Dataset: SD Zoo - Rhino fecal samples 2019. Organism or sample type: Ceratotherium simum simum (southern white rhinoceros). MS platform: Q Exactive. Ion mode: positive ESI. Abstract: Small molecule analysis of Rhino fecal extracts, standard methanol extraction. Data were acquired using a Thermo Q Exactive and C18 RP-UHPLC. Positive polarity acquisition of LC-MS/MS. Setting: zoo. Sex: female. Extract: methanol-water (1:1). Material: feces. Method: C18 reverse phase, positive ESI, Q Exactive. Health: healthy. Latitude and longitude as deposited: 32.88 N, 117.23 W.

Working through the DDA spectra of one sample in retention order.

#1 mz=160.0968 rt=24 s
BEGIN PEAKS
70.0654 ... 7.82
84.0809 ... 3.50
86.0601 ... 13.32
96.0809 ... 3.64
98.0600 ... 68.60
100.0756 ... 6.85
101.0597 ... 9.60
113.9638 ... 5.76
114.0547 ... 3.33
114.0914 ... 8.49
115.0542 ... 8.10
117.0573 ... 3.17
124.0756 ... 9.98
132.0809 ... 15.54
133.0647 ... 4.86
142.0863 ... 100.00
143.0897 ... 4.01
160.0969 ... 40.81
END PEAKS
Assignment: Composition C7H14NO3+; not identified further. Class: Pyrrolidines. (p = 1.00).
Peak assignments: 70.0654: C4H8N+ (loss of C3H6O3); 86.0601: C4H8NO+ (loss of C3H6O2); 98.0600: C5H8NO+ (loss of C2H6O2); 100.0756: C5H10NO+ (loss of C2H4O2); 101.0597: C5H9O2+ (loss of C2H5NO); 114.0914: C6H12NO+ (loss of CH2O2); 124.0756: C7H10NO+ (loss of 2 H2O); 142.0863: C7H12NO2+ (loss of H2O); 160.0969: precursor

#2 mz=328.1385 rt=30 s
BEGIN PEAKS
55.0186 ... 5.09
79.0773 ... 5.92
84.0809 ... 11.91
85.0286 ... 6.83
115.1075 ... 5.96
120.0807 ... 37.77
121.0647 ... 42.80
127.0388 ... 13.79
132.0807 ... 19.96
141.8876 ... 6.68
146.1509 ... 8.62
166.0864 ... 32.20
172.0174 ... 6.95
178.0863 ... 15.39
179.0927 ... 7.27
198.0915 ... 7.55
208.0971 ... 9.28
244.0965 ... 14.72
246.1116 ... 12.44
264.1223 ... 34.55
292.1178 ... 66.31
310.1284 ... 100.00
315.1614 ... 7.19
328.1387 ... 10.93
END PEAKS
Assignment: C15H22NO7+; most likely C15H21NO7 as [M+H]+. No structure assigned. Class: Carboxylic acids and derivatives. (p = 0.99).
Ranked candidates for C15H21NO7 [M+H]+: O=CC(NC(Cc1ccccc1)C(=O)O)C(O)C(O)C(O)CO, p=15%; NC(Cc1ccccc1)C(=O)OCC(=O)C(O)C(O)C(O)CO, p=4%; NC(Cc1ccccc1)C(=O)OC(C=O)C(O)C(O)C(O)CO, p=4%; not listed, p=77%
Peak assignments: 55.0186: C3H3O+; 84.0809: C5H10N+; 85.0286: C4H5O2+; 120.0807: C8H10N+; 121.0647: C8H9O+; 127.0388: C6H7O3+; 132.0807: C9H10N+ (loss of C6H12O7); 166.0864: C9H12NO2+ (loss of C6H10O5); 178.0863: C10H12NO2+ (loss of C5H10O5); 198.0915: C13H12NO+ (loss of C2H10O6); 208.0971: C11H14NO3+ (loss of C4H8O4); 244.0965: C14H14NO3+ (loss of CH8O4); 246.1116: C14H16NO3+ (loss of CH6O4); 264.1223: C14H18NO4+ (loss of CH2O2 + H2O); 292.1178: C15H18NO5+ (loss of 2 H2O); 310.1284: C15H20NO6+ (loss of H2O); 328.1387: precursor

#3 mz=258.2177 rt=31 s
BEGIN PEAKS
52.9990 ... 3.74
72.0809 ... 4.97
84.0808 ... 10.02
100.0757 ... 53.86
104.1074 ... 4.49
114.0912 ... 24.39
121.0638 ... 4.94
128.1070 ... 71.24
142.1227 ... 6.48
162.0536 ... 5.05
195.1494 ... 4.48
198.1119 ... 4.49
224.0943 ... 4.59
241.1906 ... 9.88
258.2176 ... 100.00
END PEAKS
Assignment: C13H28N3O2+; most likely C13H27N3O2 as [M+H]+. No structure assigned. (p = 0.85).
Ranked candidates for C13H27N3O2 [M+H]+: CCCC(=O)NCCCCNCCCNC(C)=O (in silico), p=12%; CCCC(=O)NCCCNCCCCNC(C)=O (in silico), p=7%; not listed, p=81%
Peak assignments: 72.0809: C4H10N+ (loss of C9H18N2O2); 84.0808: C5H10N+ (loss of C8H18N2O2); 100.0757: C5H10NO+ (loss of C8H18N2O); 104.1074: C5H14NO+ (loss of C8H14N2O); 114.0912: C6H12NO+ (loss of C7H16N2O); 121.0638: C8H9O+ (loss of C5H19N3O); 128.1070: C7H14NO+ (loss of C6H14N2O); 142.1227: C8H16NO+ (loss of C5H12N2O); 195.1494: C11H19N2O+ (loss of C2H9NO); 241.1906: C13H25N2O2+ (loss of NH3); 258.2176: precursor

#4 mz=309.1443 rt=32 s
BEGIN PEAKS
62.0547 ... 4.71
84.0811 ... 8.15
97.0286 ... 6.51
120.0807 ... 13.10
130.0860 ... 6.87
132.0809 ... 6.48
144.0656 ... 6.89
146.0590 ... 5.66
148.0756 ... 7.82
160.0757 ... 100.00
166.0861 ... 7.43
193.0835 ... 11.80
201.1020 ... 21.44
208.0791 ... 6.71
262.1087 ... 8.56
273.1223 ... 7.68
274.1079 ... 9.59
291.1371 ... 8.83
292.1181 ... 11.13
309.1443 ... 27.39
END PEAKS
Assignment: C15H21N2O5+; most likely C15H20N2O5 as [M+H]+. No structure assigned. Class: Indoles and derivatives. (p = 0.96).
Peak assignments: 84.0811: C5H10N+; 97.0286: C5H5O2+; 120.0807: C8H10N+ (loss of C7H11NO5); 130.0860: C6H12NO2+ (loss of C9H9NO3); 132.0809: C9H10N+ (loss of C6H11NO5); 144.0656: C6H10NO3+ (loss of C9H11NO2); 148.0756: C9H10NO+ (loss of C6H11NO4); 160.0757: C10H10NO+ (loss of C5H11NO4); 166.0861: C9H12NO2+ (loss of C6H9NO3); 201.1020: C12H13N2O+ (loss of C3H8O4); 273.1223: C15H17N2O3+ (loss of 2 H2O); 274.1079: C15H16NO4+ (loss of H2O + NH3); 292.1181: C15H18NO5+ (loss of NH3); 309.1443: precursor

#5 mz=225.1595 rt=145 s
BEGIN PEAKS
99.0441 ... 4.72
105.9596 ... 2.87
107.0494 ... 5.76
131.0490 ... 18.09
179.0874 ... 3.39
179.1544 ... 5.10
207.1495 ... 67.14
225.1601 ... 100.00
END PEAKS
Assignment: C12H21N2O2+; most likely C12H20N2O2 as [M+H]+. No structure assigned. (p = 0.91).
Ranked candidates for C12H20N2O2 [M+H]+: 8-(1-methylimidazol-2-yl)octanoic acid, Cn1ccnc1CCCCCCCC(=O)O, p=15%; not listed, p=85%
Peak assignments: 99.0441: C5H7O2+ (loss of C7H14N2); 107.0494: C7H7O+ (loss of C5H14N2O); 179.1544: C11H19N2+ (loss of CH2O2); 207.1495: C12H19N2O+ (loss of H2O); 225.1601: precursor

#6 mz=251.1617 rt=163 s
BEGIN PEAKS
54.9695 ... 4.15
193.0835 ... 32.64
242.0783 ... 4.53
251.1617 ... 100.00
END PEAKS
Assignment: Composition C13H24NaO3+; not identified further. (p = 0.92).
Ranked candidates for C13H24O3 [M+Na]+: menthyl lactate, CC1CCC(C(C)C)C(OC(=O)C(C)O)C1, p=33%; not listed, p=67%
Peak assignments: 193.0835: C9H14NaO3+ (loss of C4H10); 251.1617: precursor

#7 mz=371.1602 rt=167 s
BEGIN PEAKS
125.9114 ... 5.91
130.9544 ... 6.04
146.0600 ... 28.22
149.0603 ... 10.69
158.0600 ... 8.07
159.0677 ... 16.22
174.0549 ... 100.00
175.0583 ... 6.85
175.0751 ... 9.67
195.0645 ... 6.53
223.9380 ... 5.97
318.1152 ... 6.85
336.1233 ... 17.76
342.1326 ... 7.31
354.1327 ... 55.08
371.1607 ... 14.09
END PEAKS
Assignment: Composition C20H23N2O5+; not identified further. (p = 0.90).
Peak assignments: 146.0600: C9H8NO+; 149.0603: C9H9O2+; 158.0600: C10H8NO+; 159.0677: C10H9NO+•; 174.0549: C10H8NO2+ (loss of C10H15NO3); 175.0751: C11H11O2+ (loss of C9H12N2O3); 195.0645: C10H11O4+ (loss of C10H12N2O); 336.1233: C20H18NO4+ (loss of H2O + NH3); 342.1326: C19H20NO5+ (loss of CH3N); 354.1327: C20H20NO5+ (loss of NH3); 371.1607: precursor

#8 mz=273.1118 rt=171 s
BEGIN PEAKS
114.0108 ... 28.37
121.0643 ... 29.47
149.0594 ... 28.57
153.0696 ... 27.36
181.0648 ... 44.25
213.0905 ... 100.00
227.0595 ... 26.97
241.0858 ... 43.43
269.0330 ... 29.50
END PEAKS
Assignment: C16H17O4+; most likely C16H16O4 as [M+H]+. No structure assigned. (p = 0.76).
Ranked candidates for C16H16O4 [M+H]+: 3,3'-dimethoxystilbene-4,4'-diol, COc1cc(C=Cc2ccc(O)c(OC)c2)ccc1O, p=39%; COc1ccc(C=Cc2ccc(OC)c(O)c2)cc1O, p=22%; not listed, p=39%
Peak assignments: 121.0643: C8H9O+ (loss of C8H8O3); 149.0594: C9H9O2+ (loss of C7H8O2); 153.0696: C12H9+ (loss of C4H8O4); 181.0648: C13H9O+ (loss of C3H8O3); 213.0905: C14H13O2+ (loss of C2H4O2); 241.0858: C15H13O3+ (loss of CH4O)

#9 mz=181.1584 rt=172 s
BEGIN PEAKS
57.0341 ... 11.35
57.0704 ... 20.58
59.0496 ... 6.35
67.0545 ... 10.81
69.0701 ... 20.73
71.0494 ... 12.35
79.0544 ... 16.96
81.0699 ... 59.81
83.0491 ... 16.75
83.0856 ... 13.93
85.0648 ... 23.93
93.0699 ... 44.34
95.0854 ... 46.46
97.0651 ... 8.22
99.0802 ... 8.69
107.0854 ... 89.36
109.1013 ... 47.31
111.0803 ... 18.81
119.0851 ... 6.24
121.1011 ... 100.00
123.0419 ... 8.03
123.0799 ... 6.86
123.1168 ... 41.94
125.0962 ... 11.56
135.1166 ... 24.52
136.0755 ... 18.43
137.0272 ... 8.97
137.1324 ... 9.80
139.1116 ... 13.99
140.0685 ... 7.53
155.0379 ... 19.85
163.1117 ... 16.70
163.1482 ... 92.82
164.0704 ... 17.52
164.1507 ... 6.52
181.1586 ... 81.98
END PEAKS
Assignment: Composition C12H21O+; not identified further. (p = 1.00).
Peak assignments: 57.0341: C3H5O+ (loss of C9H16); 57.0704: C4H9+ (loss of C8H12O); 59.0496: C3H7O+ (loss of C9H14); 67.0545: C5H7+ (loss of C7H14O); 69.0701: C5H9+ (loss of C7H12O); 71.0494: C4H7O+ (loss of C8H14); 79.0544: C6H7+ (loss of C6H14O); 81.0699: C6H9+ (loss of C6H12O); 83.0491: C5H7O+ (loss of C7H14); 83.0856: C6H11+ (loss of C6H10O); 85.0648: C5H9O+ (loss of C7H12); 93.0699: C7H9+ (loss of C5H12O); 95.0854: C7H11+ (loss of C5H10O); 97.0651: C6H9O+ (loss of C6H12); 99.0802: C6H11O+ (loss of C6H10); 107.0854: C8H11+ (loss of C4H10O); 109.1013: C8H13+ (loss of C4H8O); 111.0803: C7H11O+ (loss of C5H10); 119.0851: C9H11+ (loss of C3H10O); 121.1011: C9H13+ (loss of C3H8O); 123.0799: C8H11O+ (loss of C4H10); 123.1168: C9H15+ (loss of C3H6O); 125.0962: C8H13O+ (loss of C4H8); 135.1166: C10H15+ (loss of C2H6O); 137.1324: C10H17+ (loss of C2H4O); 139.1116: C9H15O+ (loss of C3H6); 163.1482: C12H19+ (loss of H2O); 181.1586: precursor

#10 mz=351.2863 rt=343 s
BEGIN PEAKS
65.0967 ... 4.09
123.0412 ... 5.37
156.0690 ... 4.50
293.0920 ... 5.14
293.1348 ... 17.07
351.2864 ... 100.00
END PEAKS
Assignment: Unassigned.

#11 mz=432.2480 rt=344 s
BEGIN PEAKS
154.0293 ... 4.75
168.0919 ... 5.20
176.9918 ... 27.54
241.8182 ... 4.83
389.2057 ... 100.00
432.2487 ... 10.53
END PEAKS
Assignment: Composition C19H40NNaO6P+; not identified further. (p = 0.96).
Peak assignments: 176.9918: C3H7NaO5P+; 389.2057: C17H35NaO6P+ (loss of C2H5N); 432.2487: precursor
